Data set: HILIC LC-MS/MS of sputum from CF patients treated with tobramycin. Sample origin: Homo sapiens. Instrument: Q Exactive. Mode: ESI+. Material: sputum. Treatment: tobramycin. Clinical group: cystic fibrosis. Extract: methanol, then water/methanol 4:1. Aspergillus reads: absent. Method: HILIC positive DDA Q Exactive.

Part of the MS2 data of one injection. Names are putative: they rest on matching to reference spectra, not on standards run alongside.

Spectrum(spectrum_id="F1", parent_mz=204.1232, precursor_charge="1+", retention_time_s=351, mz_array=[85.029, 86.032, 144.102, 145.050, 204.123], intensity_array=[100, 6, 4, 16, 42], ion=["C4H5O2+", "", "", "C6H9O4+ loss of C3H9N", "C9H18NO4+ precursor"])
Call: Composition C9H18NO4+; not identified further. Likely class: Carboxylic acids and derivatives. Confidence 1.00.

Spectrum(spectrum_id="F2", parent_mz=258.1447, precursor_charge="1+", retention_time_s=359, mz_array=[84.045, 84.081, 102.055, 129.102, 130.086, 130.106, 147.113, 157.097, 195.113, 222.123, 240.134, 258.145], intensity_array=[23, 55, 6, 100, 23, 7, 16, 8, 6, 10, 14, 97], ion=["C4H6NO+", "C5H10N+", "C4H8NO2+", "C6H13N2O+", "C6H12NO2+", "", "C6H15N2O2+", "", "C10H15N2O2+ loss of CH5NO2", "", "C11H18N3O3+ loss of H2O", "C11H20N3O4+ precursor"])
Call: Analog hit: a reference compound | NC(CCCCNC(=O)CCC(N)C(=O)O)C(=O)O | [M+H]+ | delta -18.0106 | -H2O. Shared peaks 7, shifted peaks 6. That gives C11H20N3O4+. Probably water lost: an anhydro form, or an in-source dehydration ion of the same compound; the site is not known. The link is tentative.

Spectrum(spectrum_id="F3", parent_mz=162.1126, precursor_charge="1+", retention_time_s=360, mz_array=[85.029, 102.091, 103.039, 104.042, 138.993, 162.113], intensity_array=[4, 6, 23, 1, 1, 100], ion=["C4H5O2+ loss of C3H11NO", "C5H12NO+ loss of C2H4O2", "C4H7O3+ loss of C3H9N", "", "", "C7H16NO3+ precursor"])
Call: Composition C7H16NO3+; not identified further. Confidence 1.00.

Spectrum(spectrum_id="F4", parent_mz=260.1966, precursor_charge="1+", retention_time_s=368, mz_array=[84.081, 85.084, 101.107, 129.102, 147.113, 172.952, 243.170, 260.197], intensity_array=[100, 7, 5, 23, 17, 7, 13, 30], ion=["C5H10N+", "", "C5H13N2+", "C6H13N2O+", "C6H15N2O2+", "", "C12H23N2O3+ loss of NH3", "C12H26N3O3+ precursor"])
Call: Level 2: H-Lys-Leu-OH | C12H25N3O3 | [M+H]+ | CC(C)CC(NC(=O)C(N)CCCCN)C(=O)O Stereochemistry is not determined.

Spectrum(spectrum_id="F5", parent_mz=241.0312, precursor_charge="1+", retention_time_s=368, mz_array=[120.011, 121.016, 122.027, 151.984, 152.987, 153.999, 177.999, 195.026, 241.031], intensity_array=[77, 3, 46, 100, 6, 9, 6, 9, 30], ion=["C3H6NO2S+", "", "C3H8NO2S+", "C3H6NO2S2+ loss of C3H7NO2", "", "C3H8NO2S2+ loss of C3H5NO2", "C5H8NO2S2+ loss of CH5NO2", "C5H11N2O2S2+ loss of CH2O2", "C6H13N2O4S2+ precursor"])
Call: [M+H]+, C6H12N2O4S2, NC(CSSCC(N)C(=O)O)C(=O)O, Cystine [level 2]. Compound class: Organic acids and derivatives / Carboxylic acids and derivatives.

Spectrum(spectrum_id="F6", parent_mz=426.2347, precursor_charge="1+", retention_time_s=370, mz_array=[84.081, 129.102, 187.108, 188.112, 222.124, 240.134, 426.236], intensity_array=[6, 33, 100, 11, 5, 15, 22], ion=["C5H10N+", "C6H13N2O+", "C8H15N2O3+", "", "C11H16N3O2+", "C11H18N3O3+", "C19H32N5O6+ precursor"])
Call: Ion C19H32N5O6+, likely [M+H]+ of C19H31N5O6; structure open. Confidence 0.97.
Structure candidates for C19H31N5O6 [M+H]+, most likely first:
CC(NC(=O)C1CCCN1C(=O)C(CCCCN)NC(=O)C1CCC(=O)N1)C(=O)O (in silico), p=0.20
not listed, p=0.80

Spectrum(spectrum_id="F7", parent_mz=543.2418, precursor_charge="1+", retention_time_s=371, mz_array=[86.060, 127.087, 143.082, 171.076, 187.108, 188.112, 244.129, 357.177, 358.181], intensity_array=[10, 4, 4, 15, 100, 12, 5, 80, 18], ion=["C4H8NO+", "C6H11N2O+", "", "C7H11N2O3+", "C8H15N2O3+", "", "C10H18N3O4+", "C15H25N4O6+", ""])
Call: Ion C22H35N6O10+, likely [M+H]+ of C22H34N6O10; structure open. Confidence 0.94.

Spectrum(spectrum_id="F8", parent_mz=157.1700, precursor_charge="1+", retention_time_s=372, mz_array=[98.096, 112.087, 112.112, 116.070, 134.012, 140.143, 141.147, 157.170], intensity_array=[4, 4, 6, 4, 4, 78, 16, 100], ion=["C6H12N+ loss of C3H9N", "", "C7H14N+ loss of C2H7N", "", "", "C9H18N+ loss of NH3", "", "C9H21N2+ precursor"])
Call: Ion C9H21N2+, likely [M+H]+ of C9H20N2; structure open. Confidence 0.93.
